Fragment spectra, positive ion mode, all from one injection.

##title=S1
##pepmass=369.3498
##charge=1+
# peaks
* 369.3510,100 [C27H45+ precursor]
* 161.1323,14 [C12H17+]
* 147.1167,12 [C11H15+]
* 135.1167,9 [C10H15+]
* 175.1479,6 [C13H19+ loss of C14H26]
* 149.1323,6 [C11H17+]
* 109.1009,6 [C8H13+]
* 243.2104,5 [C18H27+ loss of C9H18]
* 259.2417,5 [C19H31+ loss of C8H14]
* 257.2260,5 [C19H29+ loss of C8H16]
* 215.1792,5 [C16H23+ loss of C11H22]
* 189.1636,5 [C14H21+ loss of C13H24]
* 203.1793,4 [C15H23+ loss of C12H22]
* 287.2730,4 [C21H35+ loss of C6H10]
* 233.2262,4 [C17H29+ loss of C10H16]
* 95.0852,4 [C7H11+]
* 163.1479,3 [C12H19+]
* 123.1167,3 [C9H15+]
Call: Composition C27H45+; not identified further. Class: Steroids and steroid derivatives. tR 29.5 min.

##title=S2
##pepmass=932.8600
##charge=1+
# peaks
* 633.5804,100 [C41H77O4+]
* 603.5342,60 [C39H71O4+]
* 635.5967,60 [C41H79O4+]
* 659.5967,50 [C43H79O4+]
* 575.5022,43 [C37H67O4+]
* 631.5653,39 [C41H75O4+]
* 95.0851,26 [C7H11+]
* 109.1009,21 [C8H13+]
* 605.5496,20 [C39H73O4+]
* 265.2522,15 [C18H33O+]
* 123.1166,14 [C9H15+]
* 577.5184,13 [C37H69O4+]
* 97.1008,11 [C7H13+]
* 135.1166,10 [C10H15+]
* 263.2363,10 [C18H31O+]
* 121.1008,9 [C9H13+]
* 111.1166,8 [C8H15+]
* 137.1324,6 [C10H17+]
Call: [M+NH4]+ of TG 56:2, C59H110O6 (rule-based lipid annotation). tR 28.9 min.

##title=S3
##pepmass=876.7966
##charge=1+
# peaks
* 577.5179,100 [C37H69O4+]
* 603.5334,55 [C39H71O4+]
* 265.2522,16 [C18H33O+]
* 95.0851,11 [C7H11+]
* 109.1009,9 [C8H13+]
* 135.1167,6 [C10H15+]
* 579.5273,6
* 121.1009,6 [C9H13+]
* 97.1008,5 [C7H13+]
* 247.2417,5 [C18H31+]
* 575.5039,5 [C37H67O4+]
* 239.2364,5 [C16H31O+]
* 576.5072,4
* 123.1165,4
* 339.2888,4
* 149.1321,4
* 602.5208,3
* 578.5223,3
Call: triacylglycerol; TG 52:2; C55H102O6; [M+NH4]+. Only the total of carbons and double bonds is known. tR 30.0 min.

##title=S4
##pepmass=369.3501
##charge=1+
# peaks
* 369.3512,100 [C27H45+ precursor]
* 161.1324,15 [C12H17+]
* 147.1168,12 [C11H15+]
* 135.1168,10 [C10H15+]
* 175.1480,7 [C13H19+ loss of C14H26]
* 109.1010,6 [C8H13+]
* 149.1323,6 [C11H17+]
* 243.2106,6 [C18H27+ loss of C9H18]
* 259.2419,5 [C19H31+ loss of C8H14]
* 215.1793,5 [C16H23+ loss of C11H22]
* 257.2262,5 [C19H29+ loss of C8H16]
* 189.1639,4 [C14H21+ loss of C13H24]
* 95.0852,4 [C7H11+]
* 203.1795,4 [C15H23+ loss of C12H22]
* 233.2263,4 [C17H29+ loss of C10H16]
* 287.2729,4 [C21H35+ loss of C6H10]
* 163.1480,4 [C12H19+]
* 229.1951,3 [C17H25+ loss of C10H20]
Call: Composition C27H45+; not identified further. tR 30.3 min.

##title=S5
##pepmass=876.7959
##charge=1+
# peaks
* 577.5181,100 [C37H69O4+]
* 603.5337,58 [C39H71O4+]
* 265.2523,17 [C18H33O+]
* 95.0852,11 [C7H11+]
* 109.1010,9 [C8H13+]
* 121.1010,7 [C9H13+]
* 135.1167,6 [C10H15+]
* 579.5284,6
* 247.2420,6 [C18H31+]
* 97.1008,5 [C7H13+]
* 239.2367,5 [C16H31O+]
* 123.1167,5 [C9H15+]
* 575.5038,4 [C37H67O4+]
* 149.1322,4
* 339.2893,3
* 576.5079,3
* 578.5229,3
* 111.1166,3
Call: triacylglycerol; TG 52:2; C55H102O6; [M+NH4]+. Sum composition; the individual chains are not resolved. tR 29.2 min.

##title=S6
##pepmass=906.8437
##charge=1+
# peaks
* 606.5529,100
* 605.5491,94 [C39H73O4+]
* 608.5682,52
* 607.5654,47 [C39H75O4+]
* 95.0851,20 [C7H11+]
* 634.5842,18
* 633.5803,16 [C41H77O4+]
* 109.1009,14 [C8H13+]
* 265.2523,13 [C18H33O+]
* 97.1007,11 [C7H13+]
* 267.2680,10 [C18H35O+]
* 578.5222,9
* 577.5183,9 [C37H69O4+]
* 123.1166,9 [C9H15+]
* 111.1165,7 [C8H15+]
* 579.5334,6 [C37H71O4+]
* 341.3043,5 [C21H41O3+]
* 580.5380,5
Call: Lipid: TG 54:1 (C57H108O6, [M+NH4]+). Only the total of carbons and double bonds is known. tR 28.7 min.

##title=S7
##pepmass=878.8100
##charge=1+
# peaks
* 579.5327,100 [C37H71O4+]
* 605.5485,92 [C39H73O4+]
* 577.5187,86 [C37H69O4+]
* 95.0852,20 [C7H11+]
* 109.1010,17 [C8H13+]
* 578.5222,16
* 265.2524,16 [C18H33O+]
* 97.1008,11 [C7H13+]
* 239.2365,11 [C16H31O+]
* 604.5372,11
* 123.1167,9 [C9H15+]
* 135.1167,9 [C10H15+]
* 121.1010,7 [C9H13+]
* 111.1166,7 [C8H15+]
* 267.2687,7 [C18H35O+]
* 247.2416,6 [C18H31+]
* 137.1320,5 [C10H17+]
* 313.2737,5 [C19H37O3+]
Call: triacylglycerol; TG 52:1; C55H104O6; [M+NH4]+. tR 28.6 min.

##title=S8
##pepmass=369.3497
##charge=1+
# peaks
* 369.3507,100 [C27H45+ precursor]
* 161.1322,14 [C12H17+]
* 147.1166,12 [C11H15+]
* 135.1167,9 [C10H15+]
* 175.1478,6 [C13H19+ loss of C14H26]
* 109.1009,6 [C8H13+]
* 149.1322,6 [C11H17+]
* 243.2103,6 [C18H27+ loss of C9H18]
* 259.2414,5 [C19H31+ loss of C8H14]
* 215.1790,5 [C16H23+ loss of C11H22]
* 257.2260,5 [C19H29+ loss of C8H16]
* 189.1636,5 [C14H21+ loss of C13H24]
* 95.0851,5 [C7H11+]
* 287.2728,4 [C21H35+ loss of C6H10]
* 203.1791,4 [C15H23+ loss of C12H22]
* 233.2261,4 [C17H29+ loss of C10H16]
* 163.1479,4 [C12H19+]
* 123.1166,3 [C9H15+]
Call: Composition C27H45+; not identified further. Class: Steroids and steroid derivatives. tR 29.3 min.

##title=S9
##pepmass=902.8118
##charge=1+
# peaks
* 603.5329,100 [C39H71O4+]
* 885.7084,24
* 601.5315,19
* 605.5347,13
* 602.5955,5
* 629.5418,4
* 867.8713,3
* 902.7993,3
* 604.5478,2
Call: triacylglycerol; TG 54:3; C57H104O6; [M+NH4]+. Sum composition; the individual chains are not resolved. tR 29.8 min.

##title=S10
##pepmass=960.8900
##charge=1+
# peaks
* 661.6116,100 [C43H81O4+]
* 603.5341,67 [C39H71O4+]
* 663.6274,56 [C43H83O4+]
* 575.5025,44 [C37H67O4+]
* 687.6279,42 [C45H83O4+]
* 95.0851,24 [C7H11+]
* 659.5970,22 [C43H79O4+]
* 109.1009,18 [C8H13+]
* 439.2354,17
* 265.2522,16 [C18H33O+]
* 97.1008,12 [C7H13+]
* 691.5152,11
* 123.1167,11 [C9H15+]
* 673.5052,10
* 421.2255,9
* 135.1167,9 [C10H15+]
* 263.2371,9 [C18H31O+]
* 111.1165,9 [C8H15+]
Call: Lipid: TG 58:2 (C61H114O6, [M+NH4]+). tR 29.3 min.

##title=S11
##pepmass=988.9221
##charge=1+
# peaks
* 689.6430,100 [C45H85O4+]
* 603.5339,57 [C39H71O4+]
* 265.2521,14 [C18H33O+]
* 95.0851,11 [C7H11+]
* 109.1009,8 [C8H13+]
* 97.1009,8 [C7H13+]
* 691.6588,6 [C45H87O4+]
* 135.1166,6 [C10H15+]
* 687.6268,6 [C45H83O4+]
* 121.1008,6 [C9H13+]
* 111.1164,6 [C8H15+]
* 123.1166,5 [C9H15+]
* 247.2410,5 [C18H31+]
* 149.1323,4 [C11H17+]
* 339.2891,4
* 715.6594,3
* 605.5470,3
* 631.5615,3
Call: [M+NH4]+ of TG 60:2, C63H118O6 (rule-based lipid annotation). tR 29.7 min.

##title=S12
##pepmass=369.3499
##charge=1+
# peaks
* 369.3509,100 [C27H45+ precursor]
* 161.1322,14 [C12H17+]
* 147.1167,12 [C11H15+]
* 135.1167,9 [C10H15+]
* 175.1479,6 [C13H19+ loss of C14H26]
* 243.2104,6 [C18H27+ loss of C9H18]
* 149.1323,6 [C11H17+]
* 109.1009,6 [C8H13+]
* 259.2416,5 [C19H31+ loss of C8H14]
* 257.2260,5 [C19H29+ loss of C8H16]
* 215.1791,5 [C16H23+ loss of C11H22]
* 95.0851,5 [C7H11+]
* 189.1638,4 [C14H21+ loss of C13H24]
* 233.2262,4 [C17H29+ loss of C10H16]
* 287.2729,4 [C21H35+ loss of C6H10]
* 203.1792,4 [C15H23+ loss of C12H22]
* 163.1479,3 [C12H19+]
* 123.1167,3 [C9H15+]
Call: Composition C27H45+; not identified further. Class: Steroids and steroid derivatives. tR 29.8 min.

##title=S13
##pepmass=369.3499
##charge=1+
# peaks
* 369.3508,100 [C27H45+ precursor]
* 161.1322,13 [C12H17+]
* 147.1166,13 [C11H15+]
* 135.1167,10 [C10H15+]
* 175.1478,6 [C13H19+ loss of C14H26]
* 149.1322,6 [C11H17+]
* 109.1009,6 [C8H13+]
* 243.2103,6 [C18H27+ loss of C9H18]
* 215.1791,5 [C16H23+ loss of C11H22]
* 259.2417,5 [C19H31+ loss of C8H14]
* 189.1636,5 [C14H21+ loss of C13H24]
* 95.0851,4 [C7H11+]
* 257.2258,4 [C19H29+ loss of C8H16]
* 203.1792,4 [C15H23+ loss of C12H22]
* 233.2261,4 [C17H29+ loss of C10H16]
* 287.2729,4 [C21H35+ loss of C6H10]
* 123.1166,3 [C9H15+]
* 273.2573,3 [C20H33+ loss of C7H12]
Call: Composition C27H45+; not identified further. tR 29.7 min.

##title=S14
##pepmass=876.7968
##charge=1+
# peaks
* 577.5180,100 [C37H69O4+]
* 603.5335,55 [C39H71O4+]
* 265.2521,16 [C18H33O+]
* 95.0851,10 [C7H11+]
* 109.1009,8 [C8H13+]
* 135.1167,7 [C10H15+]
* 121.1009,6 [C9H13+]
* 579.5285,6
* 97.1008,6 [C7H13+]
* 247.2418,6 [C18H31+]
* 239.2365,6 [C16H31O+]
* 575.5031,5 [C37H67O4+]
* 123.1166,5 [C9H15+]
* 339.2891,3
* 149.1323,3
* 111.1165,3
* 602.5198,3
* 578.5241,3
Call: triacylglycerol; TG 52:2; C55H102O6; [M+NH4]+. tR 29.5 min.

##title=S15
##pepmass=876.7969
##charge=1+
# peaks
* 577.5182,100 [C37H69O4+]
* 603.5338,55 [C39H71O4+]
* 265.2523,15 [C18H33O+]
* 95.0852,10 [C7H11+]
* 109.1010,7 [C8H13+]
* 135.1167,6 [C10H15+]
* 239.2365,5 [C16H31O+]
* 579.5286,5
* 97.1008,5 [C7H13+]
* 121.1009,5 [C9H13+]
* 575.5042,5 [C37H67O4+]
* 247.2420,5 [C18H31+]
* 123.1167,4
* 149.1323,4
* 111.1166,3
* 339.2894,3
* 576.5082,3
* 578.5243,3
Call: [M+NH4]+ of TG 52:2, C55H102O6 (rule-based lipid annotation). Only the total of carbons and double bonds is known. tR 29.7 min.

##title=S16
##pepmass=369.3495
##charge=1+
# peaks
* 369.3508,100 [C27H45+ precursor]
* 161.1322,14 [C12H17+]
* 147.1166,12 [C11H15+]
* 135.1167,10 [C10H15+]
* 175.1478,7 [C13H19+ loss of C14H26]
* 149.1323,6 [C11H17+]
* 109.1009,6 [C8H13+]
* 243.2103,6 [C18H27+ loss of C9H18]
* 215.1790,6 [C16H23+ loss of C11H22]
* 259.2416,5 [C19H31+ loss of C8H14]
* 189.1636,4 [C14H21+ loss of C13H24]
* 95.0851,4 [C7H11+]
* 257.2261,4 [C19H29+ loss of C8H16]
* 203.1792,4 [C15H23+ loss of C12H22]
* 233.2261,4 [C17H29+ loss of C10H16]
* 123.1167,4 [C9H15+]
* 287.2730,4 [C21H35+ loss of C6H10]
* 273.2575,3 [C20H33+ loss of C7H12]
Call: Composition C27H45+; not identified further. Class: Steroids and steroid derivatives. tR 28.8 min.

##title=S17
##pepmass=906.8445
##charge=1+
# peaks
* 605.5489,100 [C39H73O4+]
* 607.5651,59 [C39H75O4+]
* 633.5801,12 [C41H77O4+]
* 95.0851,11 [C7H11+]
* 577.5187,9 [C37H69O4+]
* 265.2519,9 [C18H33O+]
* 109.1009,9 [C8H13+]
* 267.2679,6 [C18H35O+]
* 97.1007,6 [C7H13+]
* 123.1166,5 [C9H15+]
* 341.3045,4 [C21H41O3+]
* 135.1166,4
* 111.1165,3
* 247.2417,3
* 121.1010,3
* 137.1323,3
* 149.1324,2
* 579.5314,2
Call: Lipid: TG 54:1 (C57H108O6, [M+NH4]+). tR 28.9 min.

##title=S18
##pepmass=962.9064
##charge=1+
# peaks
* 663.6270,100 [C43H83O4+]
* 577.5182,73 [C37H69O4+]
* 689.6430,71 [C45H85O4+]
* 661.6114,38 [C43H81O4+]
* 605.5491,37 [C39H73O4+]
* 95.0851,19 [C7H11+]
* 265.2522,16 [C18H33O+]
* 109.1009,13 [C8H13+]
* 97.1008,11 [C7H13+]
* 123.1167,8 [C9H15+]
* 239.2366,7 [C16H31O+]
* 111.1165,7 [C8H15+]
* 135.1167,6 [C10H15+]
* 121.1009,5 [C9H13+]
* 247.2417,5 [C18H31+]
* 137.1324,4 [C10H17+]
* 267.2682,3
* 633.5800,3
Call: Level 3: TG 58:1 | C61H116O6 | [M+NH4]+. Only the total of carbons and double bonds is known. tR 29.7 min.

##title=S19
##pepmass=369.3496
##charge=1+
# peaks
* 369.3510,100 [C27H45+ precursor]
* 161.1323,15 [C12H17+]
* 147.1167,12 [C11H15+]
* 135.1168,10 [C10H15+]
* 175.1479,7 [C13H19+ loss of C14H26]
* 149.1323,6 [C11H17+]
* 243.2105,6 [C18H27+ loss of C9H18]
* 109.1010,6 [C8H13+]
* 259.2417,5 [C19H31+ loss of C8H14]
* 215.1792,5 [C16H23+ loss of C11H22]
* 257.2262,5 [C19H29+ loss of C8H16]
* 189.1637,5 [C14H21+ loss of C13H24]
* 203.1792,4 [C15H23+ loss of C12H22]
* 95.0851,4 [C7H11+]
* 233.2262,4 [C17H29+ loss of C10H16]
* 287.2729,4 [C21H35+ loss of C6H10]
* 273.2575,3 [C20H33+ loss of C7H12]
* 123.1167,3 [C9H15+]
Call: Composition C27H45+; not identified further. tR 28.6 min.

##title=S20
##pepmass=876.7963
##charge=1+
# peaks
* 577.5180,100 [C37H69O4+]
* 603.5334,56 [C39H71O4+]
* 265.2523,16 [C18H33O+]
* 95.0851,10 [C7H11+]
* 109.1009,8 [C8H13+]
* 579.5284,6
* 135.1167,6 [C10H15+]
* 239.2366,5 [C16H31O+]
* 575.5035,5 [C37H67O4+]
* 121.1009,5 [C9H13+]
* 247.2417,5 [C18H31+]
* 97.1008,4 [C7H13+]
* 123.1166,4 [C9H15+]
* 111.1165,3
* 576.5087,3
* 339.2889,3
* 578.5238,3
* 149.1322,3
Call: Lipid: TG 52:2 (C55H102O6, [M+NH4]+). Only the total of carbons and double bonds is known. tR 29.3 min.

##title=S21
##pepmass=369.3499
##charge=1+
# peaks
* 369.3509,100 [C27H45+ precursor]
* 161.1323,14 [C12H17+]
* 147.1167,12 [C11H15+]
* 135.1167,10 [C10H15+]
* 109.1010,7 [C8H13+]
* 175.1479,7 [C13H19+ loss of C14H26]
* 243.2105,6 [C18H27+ loss of C9H18]
* 149.1323,5 [C11H17+]
* 259.2416,5 [C19H31+ loss of C8H14]
* 215.1792,5 [C16H23+ loss of C11H22]
* 257.2261,4 [C19H29+ loss of C8H16]
* 95.0852,4 [C7H11+]
* 189.1637,4 [C14H21+ loss of C13H24]
* 203.1795,4 [C15H23+ loss of C12H22]
* 287.2727,4 [C21H35+ loss of C6H10]
* 233.2262,4 [C17H29+ loss of C10H16]
* 123.1167,4 [C9H15+]
* 163.1479,4 [C12H19+]
Call: Composition C27H45+; not identified further. tR 29.1 min.

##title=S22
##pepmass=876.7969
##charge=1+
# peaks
* 577.5179,100 [C37H69O4+]
* 603.5333,56 [C39H71O4+]
* 265.2523,16 [C18H33O+]
* 95.0851,12 [C7H11+]
* 109.1010,7 [C8H13+]
* 135.1167,7 [C10H15+]
* 579.5275,7
* 121.1009,7 [C9H13+]
* 239.2368,6 [C16H31O+]
* 247.2416,5 [C18H31+]
* 97.1008,5 [C7H13+]
* 575.5042,5 [C37H67O4+]
* 123.1167,4 [C9H15+]
* 578.5232,4
* 576.5075,4
* 149.1323,3
* 602.5197,3
* 111.1165,3
Call: triacylglycerol; TG 52:2; C55H102O6; [M+NH4]+. Only the total of carbons and double bonds is known. tR 30.1 min.

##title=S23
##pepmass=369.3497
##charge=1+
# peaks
* 369.3510,100 [C27H45+ precursor]
* 161.1323,14 [C12H17+]
* 147.1167,12 [C11H15+]
* 135.1167,10 [C10H15+]
* 175.1479,7 [C13H19+ loss of C14H26]
* 149.1323,6 [C11H17+]
* 243.2105,6 [C18H27+ loss of C9H18]
* 109.1010,6 [C8H13+]
* 259.2416,5 [C19H31+ loss of C8H14]
* 215.1791,5 [C16H23+ loss of C11H22]
* 95.0851,4 [C7H11+]
* 257.2260,4 [C19H29+ loss of C8H16]
* 189.1636,4 [C14H21+ loss of C13H24]
* 233.2261,4 [C17H29+ loss of C10H16]
* 203.1793,4 [C15H23+ loss of C12H22]
* 287.2729,4 [C21H35+ loss of C6H10]
* 123.1167,3 [C9H15+]
* 273.2574,3 [C20H33+ loss of C7H12]
Call: Composition C27H45+; not identified further. Class: Steroids and steroid derivatives. tR 28.9 min.

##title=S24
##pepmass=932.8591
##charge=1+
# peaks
* 633.5803,100 [C41H77O4+]
* 605.5494,35 [C39H73O4+]
* 634.5843,33
* 631.5651,31 [C41H75O4+]
* 603.5345,30 [C39H71O4+]
* 577.5185,21 [C37H69O4+]
* 659.5966,21 [C43H79O4+]
* 265.2523,18 [C18H33O+]
* 95.0851,18 [C7H11+]
* 109.1009,15 [C8H13+]
* 632.5673,11
* 97.1007,11 [C7H13+]
* 606.5530,10
* 135.1166,10 [C10H15+]
* 604.5372,8
* 121.1009,8 [C9H13+]
* 123.1166,8 [C9H15+]
* 660.6000,7
Call: [M+NH4]+ of TG 56:2, C59H110O6 (rule-based lipid annotation). tR 28.7 min.

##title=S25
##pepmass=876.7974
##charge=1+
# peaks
* 577.5177,100 [C37H69O4+]
* 603.5331,56 [C39H71O4+]
* 265.2521,16 [C18H33O+]
* 95.0851,11 [C7H11+]
* 109.1009,9 [C8H13+]
* 135.1166,7 [C10H15+]
* 579.5280,7
* 121.1008,6 [C9H13+]
* 239.2365,6 [C16H31O+]
* 97.1007,6 [C7H13+]
* 247.2414,6 [C18H31+]
* 575.5028,5 [C37H67O4+]
* 123.1165,4 [C9H15+]
* 576.5073,4
* 578.5228,3
* 149.1322,3
* 339.2890,3
* 111.1165,3
Call: [M+NH4]+ of TG 52:2, C55H102O6 (rule-based lipid annotation). tR 28.9 min.

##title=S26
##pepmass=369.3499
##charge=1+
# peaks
* 369.3509,100 [C27H45+ precursor]
* 161.1322,13 [C12H17+]
* 147.1167,12 [C11H15+]
* 135.1167,10 [C10H15+]
* 175.1478,7 [C13H19+ loss of C14H26]
* 109.1009,6 [C8H13+]
* 243.2104,6 [C18H27+ loss of C9H18]
* 149.1323,6 [C11H17+]
* 259.2415,5 [C19H31+ loss of C8H14]
* 215.1792,5 [C16H23+ loss of C11H22]
* 257.2259,5 [C19H29+ loss of C8H16]
* 95.0851,5 [C7H11+]
* 233.2262,5 [C17H29+ loss of C10H16]
* 189.1637,5 [C14H21+ loss of C13H24]
* 203.1793,5 [C15H23+ loss of C12H22]
* 287.2730,4 [C21H35+ loss of C6H10]
* 123.1167,4 [C9H15+]
* 273.2574,3 [C20H33+ loss of C7H12]
Call: Composition C27H45+; not identified further. Class: Steroids and steroid derivatives. tR 30.1 min.

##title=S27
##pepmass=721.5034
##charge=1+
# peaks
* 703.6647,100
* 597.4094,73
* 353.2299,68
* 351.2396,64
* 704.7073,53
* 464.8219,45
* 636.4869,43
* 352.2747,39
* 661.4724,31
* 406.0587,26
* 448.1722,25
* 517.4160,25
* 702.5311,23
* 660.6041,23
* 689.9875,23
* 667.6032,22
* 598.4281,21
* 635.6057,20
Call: Unassigned. tR 29.5 min.

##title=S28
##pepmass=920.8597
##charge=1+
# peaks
* 621.5797,100 [C40H77O4+]
* 647.5954,76 [C42H79O4+]
* 619.5638,65 [C40H75O4+]
* 577.5178,51 [C37H69O4+]
* 605.5486,31 [C39H73O4+]
* 95.0851,25 [C7H11+]
* 109.1009,19 [C8H13+]
* 633.5795,17 [C41H77O4+]
* 591.5333,16 [C38H71O4+]
* 265.2520,14 [C18H33O+]
* 607.5643,13 [C39H75O4+]
* 97.1009,12 [C7H13+]
* 549.4886,12 [C35H65O4+]
* 123.1166,11 [C9H15+]
* 135.1167,10 [C10H15+]
* 563.5029,9 [C36H67O4+]
* 111.1166,9 [C8H15+]
* 551.5018,8 [C35H67O4+]
Call: Lipid: TG 55:1 (C58H110O6, [M+NH4]+). tR 29.1 min.

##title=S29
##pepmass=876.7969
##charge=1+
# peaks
* 577.5182,100 [C37H69O4+]
* 603.5337,55 [C39H71O4+]
* 265.2523,16 [C18H33O+]
* 95.0852,12 [C7H11+]
* 109.1009,9 [C8H13+]
* 135.1167,7 [C10H15+]
* 579.5277,6
* 97.1008,6 [C7H13+]
* 121.1009,5 [C9H13+]
* 239.2369,5 [C16H31O+]
* 247.2417,5 [C18H31+]
* 575.5034,5 [C37H67O4+]
* 123.1167,5 [C9H15+]
* 149.1322,4
* 111.1166,3
* 339.2890,3
* 576.5089,3
* 578.5225,3
Call: [M+NH4]+ of TG 52:2, C55H102O6 (rule-based lipid annotation). tR 29.8 min.

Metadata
Instrument: LTQ Velos ETD
Preparation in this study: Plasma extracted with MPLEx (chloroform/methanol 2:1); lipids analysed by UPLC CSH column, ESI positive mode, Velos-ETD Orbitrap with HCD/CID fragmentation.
Method: LC-MS/MS lipidomics, positive mode
Run type: pooled QC
Title: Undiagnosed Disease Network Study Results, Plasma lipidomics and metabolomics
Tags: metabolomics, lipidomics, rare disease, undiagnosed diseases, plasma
